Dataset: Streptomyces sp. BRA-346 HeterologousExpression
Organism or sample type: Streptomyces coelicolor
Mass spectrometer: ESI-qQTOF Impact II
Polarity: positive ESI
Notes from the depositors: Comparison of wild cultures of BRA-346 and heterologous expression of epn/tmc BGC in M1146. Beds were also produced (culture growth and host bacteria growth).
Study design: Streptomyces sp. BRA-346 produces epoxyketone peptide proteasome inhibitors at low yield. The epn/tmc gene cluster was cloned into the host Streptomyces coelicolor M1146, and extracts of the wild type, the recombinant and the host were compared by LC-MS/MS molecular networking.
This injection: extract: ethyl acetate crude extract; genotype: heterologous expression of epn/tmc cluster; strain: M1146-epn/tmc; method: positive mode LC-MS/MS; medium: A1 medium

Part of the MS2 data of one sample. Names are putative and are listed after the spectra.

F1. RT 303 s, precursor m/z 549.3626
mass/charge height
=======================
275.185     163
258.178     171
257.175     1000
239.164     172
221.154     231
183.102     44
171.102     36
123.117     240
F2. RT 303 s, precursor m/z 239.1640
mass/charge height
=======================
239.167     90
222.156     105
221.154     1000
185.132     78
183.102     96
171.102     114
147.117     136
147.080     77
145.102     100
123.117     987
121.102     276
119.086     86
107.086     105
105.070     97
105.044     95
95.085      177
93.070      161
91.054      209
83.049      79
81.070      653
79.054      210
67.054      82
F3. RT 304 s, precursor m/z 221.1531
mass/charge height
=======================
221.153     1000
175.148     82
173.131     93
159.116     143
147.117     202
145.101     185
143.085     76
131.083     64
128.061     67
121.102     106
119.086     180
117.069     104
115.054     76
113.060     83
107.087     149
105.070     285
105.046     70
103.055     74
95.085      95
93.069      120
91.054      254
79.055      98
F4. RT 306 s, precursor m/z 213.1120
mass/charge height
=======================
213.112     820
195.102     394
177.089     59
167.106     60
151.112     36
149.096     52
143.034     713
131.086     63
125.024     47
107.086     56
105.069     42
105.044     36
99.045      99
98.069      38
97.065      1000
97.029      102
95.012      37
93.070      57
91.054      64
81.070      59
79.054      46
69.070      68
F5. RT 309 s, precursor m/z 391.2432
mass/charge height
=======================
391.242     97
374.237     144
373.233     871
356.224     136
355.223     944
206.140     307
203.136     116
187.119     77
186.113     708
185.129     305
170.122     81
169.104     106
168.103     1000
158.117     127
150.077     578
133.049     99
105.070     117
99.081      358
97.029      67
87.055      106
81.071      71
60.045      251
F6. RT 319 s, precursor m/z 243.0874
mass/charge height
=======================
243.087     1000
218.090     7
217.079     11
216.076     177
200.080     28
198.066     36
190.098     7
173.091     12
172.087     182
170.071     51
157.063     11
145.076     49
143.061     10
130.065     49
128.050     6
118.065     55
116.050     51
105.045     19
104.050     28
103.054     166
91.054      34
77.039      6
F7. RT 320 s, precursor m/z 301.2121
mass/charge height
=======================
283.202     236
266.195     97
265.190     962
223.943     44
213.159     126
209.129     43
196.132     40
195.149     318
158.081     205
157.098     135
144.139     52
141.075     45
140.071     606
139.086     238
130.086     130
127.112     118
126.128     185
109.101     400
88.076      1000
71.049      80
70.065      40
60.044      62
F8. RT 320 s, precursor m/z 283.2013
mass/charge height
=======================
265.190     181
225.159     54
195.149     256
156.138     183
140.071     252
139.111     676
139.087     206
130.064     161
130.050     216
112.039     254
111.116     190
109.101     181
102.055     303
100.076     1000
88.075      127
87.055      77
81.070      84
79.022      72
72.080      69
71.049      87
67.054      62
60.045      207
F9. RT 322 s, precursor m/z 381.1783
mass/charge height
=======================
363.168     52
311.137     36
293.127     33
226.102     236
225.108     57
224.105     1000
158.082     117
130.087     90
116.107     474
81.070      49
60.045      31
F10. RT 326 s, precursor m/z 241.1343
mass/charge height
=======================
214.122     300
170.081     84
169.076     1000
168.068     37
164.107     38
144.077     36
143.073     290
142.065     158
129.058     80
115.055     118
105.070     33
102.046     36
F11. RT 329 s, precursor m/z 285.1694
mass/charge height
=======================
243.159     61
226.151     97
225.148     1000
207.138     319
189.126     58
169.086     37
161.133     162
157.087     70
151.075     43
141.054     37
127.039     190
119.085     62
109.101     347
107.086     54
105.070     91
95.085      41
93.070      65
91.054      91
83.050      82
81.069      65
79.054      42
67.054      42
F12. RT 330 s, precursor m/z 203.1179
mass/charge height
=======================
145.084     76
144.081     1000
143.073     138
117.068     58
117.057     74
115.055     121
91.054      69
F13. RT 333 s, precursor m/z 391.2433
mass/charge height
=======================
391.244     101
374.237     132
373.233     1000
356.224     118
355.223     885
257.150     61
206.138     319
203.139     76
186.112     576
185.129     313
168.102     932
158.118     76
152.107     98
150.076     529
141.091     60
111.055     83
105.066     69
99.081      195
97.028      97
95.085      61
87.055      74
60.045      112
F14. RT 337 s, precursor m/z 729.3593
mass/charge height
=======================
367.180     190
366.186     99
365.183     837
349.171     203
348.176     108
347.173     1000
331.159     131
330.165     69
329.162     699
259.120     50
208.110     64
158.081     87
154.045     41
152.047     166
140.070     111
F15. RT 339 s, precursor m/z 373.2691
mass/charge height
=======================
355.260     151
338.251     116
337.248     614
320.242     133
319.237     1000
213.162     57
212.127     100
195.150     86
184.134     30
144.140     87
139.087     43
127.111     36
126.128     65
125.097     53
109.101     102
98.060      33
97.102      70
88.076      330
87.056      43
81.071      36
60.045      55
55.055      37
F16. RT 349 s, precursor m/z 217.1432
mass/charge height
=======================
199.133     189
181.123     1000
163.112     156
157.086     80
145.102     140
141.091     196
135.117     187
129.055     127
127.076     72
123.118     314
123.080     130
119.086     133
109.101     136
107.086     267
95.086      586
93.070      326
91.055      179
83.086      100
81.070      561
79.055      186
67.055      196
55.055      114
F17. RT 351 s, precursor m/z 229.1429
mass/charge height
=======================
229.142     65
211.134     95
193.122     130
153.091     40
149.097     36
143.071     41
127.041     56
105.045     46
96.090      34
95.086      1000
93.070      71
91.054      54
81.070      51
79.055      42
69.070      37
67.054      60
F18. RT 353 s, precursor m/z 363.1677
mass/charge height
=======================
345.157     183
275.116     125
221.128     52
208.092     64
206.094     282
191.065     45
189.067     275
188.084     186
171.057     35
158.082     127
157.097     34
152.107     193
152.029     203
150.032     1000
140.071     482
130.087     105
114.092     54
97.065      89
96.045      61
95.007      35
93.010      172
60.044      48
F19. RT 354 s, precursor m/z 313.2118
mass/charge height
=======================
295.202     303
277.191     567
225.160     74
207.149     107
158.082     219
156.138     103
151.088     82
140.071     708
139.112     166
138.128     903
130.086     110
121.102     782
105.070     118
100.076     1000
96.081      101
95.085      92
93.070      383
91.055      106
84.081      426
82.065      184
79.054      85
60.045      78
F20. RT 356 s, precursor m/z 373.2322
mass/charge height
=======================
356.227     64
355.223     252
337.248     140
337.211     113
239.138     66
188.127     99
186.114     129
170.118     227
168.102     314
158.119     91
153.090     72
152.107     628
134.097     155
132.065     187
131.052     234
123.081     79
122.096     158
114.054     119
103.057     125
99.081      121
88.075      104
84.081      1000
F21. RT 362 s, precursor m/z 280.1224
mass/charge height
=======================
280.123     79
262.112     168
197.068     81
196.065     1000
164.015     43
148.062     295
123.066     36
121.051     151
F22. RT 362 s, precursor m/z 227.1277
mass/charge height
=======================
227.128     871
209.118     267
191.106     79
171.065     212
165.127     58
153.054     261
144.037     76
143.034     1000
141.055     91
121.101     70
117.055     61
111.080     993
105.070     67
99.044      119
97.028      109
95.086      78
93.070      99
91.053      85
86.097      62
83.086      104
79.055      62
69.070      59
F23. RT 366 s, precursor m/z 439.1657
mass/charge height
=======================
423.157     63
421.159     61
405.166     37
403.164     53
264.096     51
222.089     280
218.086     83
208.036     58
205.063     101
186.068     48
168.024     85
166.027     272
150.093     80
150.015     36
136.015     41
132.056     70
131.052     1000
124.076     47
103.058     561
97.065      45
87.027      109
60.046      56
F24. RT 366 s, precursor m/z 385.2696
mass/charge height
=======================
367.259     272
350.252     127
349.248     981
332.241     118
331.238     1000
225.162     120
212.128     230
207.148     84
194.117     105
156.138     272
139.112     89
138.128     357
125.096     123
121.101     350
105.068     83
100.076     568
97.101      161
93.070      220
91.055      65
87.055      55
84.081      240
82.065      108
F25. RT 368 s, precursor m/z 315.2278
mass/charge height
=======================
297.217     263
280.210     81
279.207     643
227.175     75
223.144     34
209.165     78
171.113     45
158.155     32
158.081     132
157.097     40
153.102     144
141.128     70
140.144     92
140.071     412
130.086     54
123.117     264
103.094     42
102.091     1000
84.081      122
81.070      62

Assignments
F1 (549.3626): The ion is C28H53O10+. Estimated probability 0.98.
Assigned peaks: 123.117 C9H15+; 183.102 C10H15O3+; 221.154 C14H21O2+; 239.164 C14H23O3+; 257.175 C14H25O4+; 275.185 C14H27O5+
F2 (239.1640): The ion is C14H23O3+. Co-elutes with F1, which gives this ion as a fragment: possibly formed in the source.
Assigned peaks: 67.054 C5H7+; 79.054 C6H7+; 81.070 C6H9+; 83.049 C5H7O+; 91.054 C7H7+; 93.070 C7H9+; 95.085 C7H11+; 105.070 C8H9+; 107.086 C8H11+; 119.086 C9H11+; 121.102 C9H13+; 123.117 C9H15+; 145.102 C11H13+; 147.117 C11H15+; 171.102 C9H15O3+; 183.102 C10H15O3+; 185.132 C14H17+; 221.154 C14H21O2+
F3 (221.1531): The ion is C14H21O2+. Estimated probability 1.00. May be an in-source fragment of F1.
Assigned peaks: 79.055 C6H7+; 91.054 C7H7+; 93.069 C7H9+; 95.085 C7H11+; 103.055 C8H7+; 105.070 C8H9+; 107.087 C8H11+; 113.060 C6H9O2+; 115.054 C9H7+; 117.069 C9H9+; 119.086 C9H11+; 121.102 C9H13+; 143.085 C11H11+; 145.101 C11H13+; 147.117 C11H15+; 159.116 C12H15+; 173.131 C13H17+; 175.148 C13H19+; 221.153 C14H21O2+ precursor
F4 (213.1120): The ion is C11H17O4+.
Assigned peaks: 69.070 C5H9+; 79.054 C6H7+; 81.070 C6H9+; 91.054 C7H7+; 93.070 C7H9+; 97.029 C5H5O2+; 97.065 C6H9O+; 99.045 C5H7O2+; 105.069 C8H9+; 107.086 C8H11+; 125.024 C6H5O3+; 131.086 C10H11+; 143.034 C6H7O4+; 149.096 C10H13O+; 167.106 C10H15O2+; 177.089 C11H13O2+; 195.102 C11H15O3+; 213.112 C11H17O4+ precursor
F5 (391.2432): Likely formula C18H34N2O7 ([M+H]+, ion C18H35N2O7+).
Assigned peaks: 60.045 C2H6NO+; 81.071 C6H9+; 87.055 C3H7N2O+; 97.029 C5H5O2+; 99.081 C6H11O+; 105.070 C8H9+; 133.049 C5H9O4+; 150.077 C5H12NO4+; 158.117 C8H16NO2+; 168.103 C9H14NO2+; 185.129 C9H17N2O2+; 186.113 C9H16NO3+; 206.140 C9H20NO4+; 355.223 C18H31N2O5+; 373.233 C18H33N2O6+; 391.242 C18H35N2O7+ precursor
F6 (243.0874): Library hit: lumichrome; C12H10N4O2; [M+H]+; Cc1cc2nc3[nH]c(=O)[nH]c(=O)c3nc2cc1C. (Pteridines and derivatives).
Assigned peaks: 91.054 C7H7+; 103.054 C8H7+; 104.050 C7H6N+; 116.050 C8H6N+; 118.065 C8H8N+; 130.065 C9H8N+; 143.061 C9H7N2+; 145.076 C9H9N2+; 170.071 C10H8N3+; 172.087 C10H10N3+; 198.066 C11H8N3O+; 200.080 C11H10N3O+; 216.076 C11H10N3O2+; 243.087 C12H11N4O2+ precursor
F7 (301.2121): Likely formula C15H28N2O4 ([M+H]+, ion C15H29N2O4+).
Assigned peaks: 60.044 C2H6NO+; 70.065 C4H8N+; 71.049 C4H7O+; 88.076 C4H10NO+; 109.101 C8H13+; 126.128 C8H16N+; 127.112 C8H15O+; 130.086 C6H12NO2+; 139.086 C7H11N2O+; 140.071 C7H10NO2+; 144.139 C8H18NO+; 157.098 C7H13N2O2+; 158.081 C7H12NO3+; 195.149 C11H19N2O+; 196.132 C11H18NO2+; 213.159 C11H21N2O2+; 265.190 C15H25N2O2+; 283.202 C15H27N2O3+
F8 (283.2013): The ion is C15H27N2O3+. This ion alone may not settle the call. Estimated probability 0.94.
Assigned peaks: 60.045 C2H6NO+; 67.054 C5H7+; 71.049 C4H7O+; 72.080 C4H10N+; 81.070 C6H9+; 87.055 C3H7N2O+; 88.075 C4H10NO+; 100.076 C5H10NO+; 102.055 C4H8NO2+; 109.101 C8H13+; 111.116 C8H15+; 112.039 C5H6NO2+; 130.050 C5H8NO3+; 130.064 C9H8N+; 139.087 C7H11N2O+; 139.111 C9H15O+; 140.071 C7H10NO2+; 156.138 C9H18NO+; 195.149 C11H19N2O+; 225.159 C12H21N2O2+; 265.190 C15H25N2O2+
F9 (381.1783): No annotation.
F10 (241.1343): Likely formula C15H16N2O ([M+H]+, ion C15H17N2O+). Class: Indoles and derivatives. Estimated probability 0.97.
Assigned peaks: 115.055 C9H7+; 142.065 C10H8N+; 169.076 C11H9N2+; 214.122 C14H16NO+
F11 (285.1694): Likely formula C15H24O5 ([M+H]+, ion C15H25O5+).
Assigned peaks: 67.054 C5H7+; 79.054 C6H7+; 81.069 C6H9+; 83.050 C5H7O+; 91.054 C7H7+; 93.070 C7H9+; 95.085 C7H11+; 105.070 C8H9+; 107.086 C8H11+; 109.101 C8H13+; 119.085 C9H11+; 127.039 C6H7O3+; 151.075 C9H11O2+; 157.087 C8H13O3+; 161.133 C12H17+; 189.126 C13H17O+; 207.138 C13H19O2+; 225.148 C13H21O3+; 243.159 C13H23O4+
F12 (203.1179): Neutral formula C12H14N2O ([M+H]+); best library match N-Acetyltryptamine, SMILES CC(=O)NCCc1c[nH]c2ccccc12. Belongs to Indoles and derivatives.
Assigned peaks: 91.054 C7H7+; 115.055 C9H7+; 117.068 C9H9+; 144.081 C10H10N+ (piece *CCc1c[nH]c2ccccc12)
F13 (391.2433): Likely formula C18H34N2O7 ([M+H]+, ion C18H35N2O7+). Estimated probability 0.98.
Assigned peaks: 60.045 C2H6NO+; 87.055 C3H7N2O+; 95.085 C7H11+; 97.028 C5H5O2+; 99.081 C6H11O+; 105.066 C3H9N2O2+; 111.055 C5H7N2O+; 141.091 C8H13O2+; 150.076 C5H12NO4+; 152.107 C9H14NO+; 158.118 C8H16NO2+; 168.102 C9H14NO2+; 185.129 C9H17N2O2+; 186.112 C9H16NO3+; 203.139 C9H19N2O3+; 206.138 C9H20NO4+; 257.150 C12H21N2O4+; 355.223 C18H31N2O5+; 373.233 C18H33N2O6+; 391.244 C18H35N2O7+ precursor
F14 (729.3593): No annotation.
F15 (373.2691): Likely formula C19H36N2O5 ([M+H]+, ion C19H37N2O5+).
Assigned peaks: 60.045 C2H6NO+; 87.056 C3H7N2O+; 88.076 C4H10NO+; 97.102 C7H13+; 109.101 C8H13+; 125.097 C8H13O+; 126.128 C8H16N+; 139.087 C7H11N2O+; 195.150 C11H19N2O+; 212.127 C11H18NO3+; 213.162 C16H21+; 319.237 C19H31N2O2+; 337.248 C19H33N2O3+; 355.260 C19H35N2O4+
F16 (217.1432): Likely formula C11H20O4 ([M+H]+, ion C11H21O4+). Estimated probability 0.95.
Assigned peaks: 55.055 C4H7+; 67.055 C5H7+; 79.055 C6H7+; 81.070 C6H9+; 83.086 C6H11+; 91.055 C7H7+; 93.070 C7H9+; 95.086 C7H11+; 107.086 C8H11+; 109.101 C8H13+; 119.086 C9H11+; 123.080 C8H11O+; 123.118 C9H15+; 127.076 C7H11O2+; 129.055 C6H9O3+; 135.117 C10H15+; 141.091 C8H13O2+; 145.102 C11H13+; 157.086 C8H13O3+; 163.112 C11H15O+; 181.123 C11H17O2+; 199.133 C11H19O3+
F17 (229.1429): Likely formula C12H20O4 ([M+H]+, ion C12H21O4+). Estimated probability 0.92.
Assigned peaks: 67.054 C5H7+; 79.055 C6H7+; 81.070 C6H9+; 91.054 C7H7+; 93.070 C7H9+; 95.086 C7H11+; 143.071 C7H11O3+; 153.091 C9H13O2+; 193.122 C12H17O2+; 211.134 C12H19O3+; 229.142 C12H21O4+ precursor
F18 (363.1677): No confident match or formula.
F19 (313.2118): Likely formula C16H28N2O4 ([M+H]+, ion C16H29N2O4+).
Assigned peaks: 60.045 C2H6NO+; 79.054 C6H7+; 82.065 C5H8N+; 84.081 C5H10N+; 91.055 C7H7+; 93.070 C7H9+; 95.085 C7H11+; 96.081 C6H10N+; 100.076 C5H10NO+; 105.070 C8H9+; 121.102 C9H13+; 130.086 C6H12NO2+; 138.128 C9H16N+; 139.112 C9H15O+; 140.071 C7H10NO2+; 151.088 C8H11N2O+; 156.138 C9H18NO+; 158.082 C7H12NO3+; 207.149 C12H19N2O+; 225.160 C12H21N2O2+; 277.191 C16H25N2O2+; 295.202 C16H27N2O3+
F20 (373.2322): Likely formula C18H32N2O6 ([M+H]+, ion C18H33N2O6+). Class: Carboxylic acids and derivatives. Estimated probability 0.97.
Assigned peaks: 84.081 C5H10N+; 88.075 C4H10NO+; 99.081 C6H11O+; 114.054 C5H8NO2+; 122.096 C8H12N+; 123.081 C8H11O+; 132.065 C5H10NO3+; 134.097 C9H12N+; 152.107 C9H14NO+; 153.090 C9H13O2+; 168.102 C9H14NO2+; 170.118 C9H16NO2+; 186.114 C9H16NO3+; 188.127 C9H18NO3+; 239.138 C12H19N2O3+; 337.211 C18H29N2O4+; 355.223 C18H31N2O5+
F21 (280.1224): Likely formula C12H17N5OS ([M+H]+, ion C12H18N5OS+). Class: Imidazopyrimidines. Estimated probability 0.98.
Assigned peaks: 121.051 C5H5N4+; 148.062 C6H6N5+; 164.015 C8H6NOS+; 196.065 C7H10N5S+; 262.112 C12H16N5S+; 280.123 C12H18N5OS+ precursor
F22 (227.1277): Likely formula C12H18O4 ([M+H]+, ion C12H19O4+).
Assigned peaks: 69.070 C5H9+; 79.055 C6H7+; 83.086 C6H11+; 91.053 C7H7+; 93.070 C7H9+; 95.086 C7H11+; 97.028 C5H5O2+; 99.044 C5H7O2+; 105.070 C8H9+; 111.080 C7H11O+; 117.055 C5H9O3+; 121.101 C9H13+; 141.055 C7H9O3+; 143.034 C6H7O4+; 153.054 C8H9O3+; 165.127 C11H17O+; 171.065 C8H11O4+; 191.106 C12H15O2+; 209.118 C12H17O3+; 227.128 C12H19O4+ precursor
F23 (439.1657): Unassigned.
F24 (385.2696): Likely formula C20H36N2O5 ([M+H]+, ion C20H37N2O5+). Estimated probability 0.96.
Assigned peaks: 82.065 C5H8N+; 84.081 C5H10N+; 87.055 C3H7N2O+; 91.055 C7H7+; 93.070 C7H9+; 97.101 C7H13+; 100.076 C5H10NO+; 121.101 C9H13+; 125.096 C8H13O+; 138.128 C9H16N+; 139.112 C9H15O+; 156.138 C9H18NO+; 194.117 C11H16NO2+; 207.148 C12H19N2O+; 212.128 C11H18NO3+; 225.162 C17H21+; 331.238 C20H31N2O2+; 349.248 C20H33N2O3+; 367.259 C20H35N2O4+
F25 (315.2278): Likely formula C16H30N2O4 ([M+H]+, ion C16H31N2O4+). Class: Carboxylic acids and derivatives. Estimated probability 0.98.
Assigned peaks: 81.070 C6H9+; 84.081 C5H10N+; 102.091 C5H12NO+; 123.117 C9H15+; 130.086 C6H12NO2+; 140.071 C7H10NO2+; 140.144 C9H18N+; 141.128 C9H17O+; 153.102 C8H13N2O+; 157.097 C7H13N2O2+; 158.081 C7H12NO3+; 171.113 C8H15N2O2+; 209.165 C12H21N2O+; 227.175 C12H23N2O2+; 279.207 C16H27N2O2+; 297.217 C16H29N2O3+
